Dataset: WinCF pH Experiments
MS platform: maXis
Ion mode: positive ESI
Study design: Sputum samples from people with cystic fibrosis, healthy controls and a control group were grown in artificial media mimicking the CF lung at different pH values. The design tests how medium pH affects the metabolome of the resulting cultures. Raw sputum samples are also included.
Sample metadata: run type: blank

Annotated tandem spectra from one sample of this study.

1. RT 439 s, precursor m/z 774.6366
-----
- 184.074: 100 C5H15NO4P+
- 771.494: 28
- 108.091: 15
- 479.152: 13
- 305.208: 13
- 86.093: 12
- 156.805: 12
- 234.269: 12
- 155.107: 12 C9H15O2+
- 185.082: 12
- 593.322: 12
- 171.112: 12
- 194.075: 12
- 199.092: 12
-----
Lipid: PC O-36:1 (C44H88NO7P, [M+H]+).

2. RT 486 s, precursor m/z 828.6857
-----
- 184.074: 100 C5H15NO4P+
- 185.080: 12
- 274.092: 7
- 103.121: 5
- 487.292: 5
- 646.606: 5
- 826.668: 5
- 691.643: 4
- 118.081: 4
- 270.331: 4
- 363.248: 4
- 826.761: 4
- 225.087: 4 C8H18O5P+
- 424.370: 4
-----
Level 3: PC O-40:2 | C48H94NO7P | [M+H]+. Only the total of carbons and double bonds is known.

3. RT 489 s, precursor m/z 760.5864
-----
- 184.074: 100 C5H15NO4P+
- 340.288: 11
- 339.291: 11 C21H39O3+
- 617.574: 11
- 391.245: 9 C23H35O5+
- 421.270: 9 C21H42O6P+
- 760.584: 8 C42H83NO8P+ (precursor)
- 386.992: 8
- 263.236: 8 C18H31O+
- 383.298: 8
- 164.928: 7
- 315.094: 7
- 372.016: 7
- 197.045: 7 C9H9O5+
-----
Fragments are those of a phosphatidylcholine. Mass fits PC 34:1, C42H82NO8P, as [M+H]+.

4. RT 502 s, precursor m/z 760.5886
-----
- 184.074: 100 C5H15NO4P+
- 339.288: 34 C21H39O3+
- 313.271: 15
- 760.580: 10 C42H83NO8P+ (precursor)
- 618.590: 10
- 185.075: 9
- 377.264: 8
- 420.324: 8 C22H47NO4P+
- 758.549: 8
- 317.321: 8 C23H41+
- 150.903: 7
- 158.946: 7
- 528.320: 7
- 617.599: 7
-----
Lipid: PC 34:1 (C42H82NO8P, [M+H]+).

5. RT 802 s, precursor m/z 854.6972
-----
- 184.074: 100 C12H10NO+
- 854.706: 13 C50H97NO7P+ (precursor)
- 185.074: 13
- 204.089: 10
- 733.705: 8 C48H93O4+ (C2H4NO3P lost)
- 649.677: 8
- 186.074: 8
- 304.115: 7
- 366.137: 7
- 371.163: 7
- 426.173: 7
- 852.822: 7
- 807.997: 7
- 305.979: 7
-----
Level 3: PC O-42:3 | C50H96NO7P | [M+H]+.
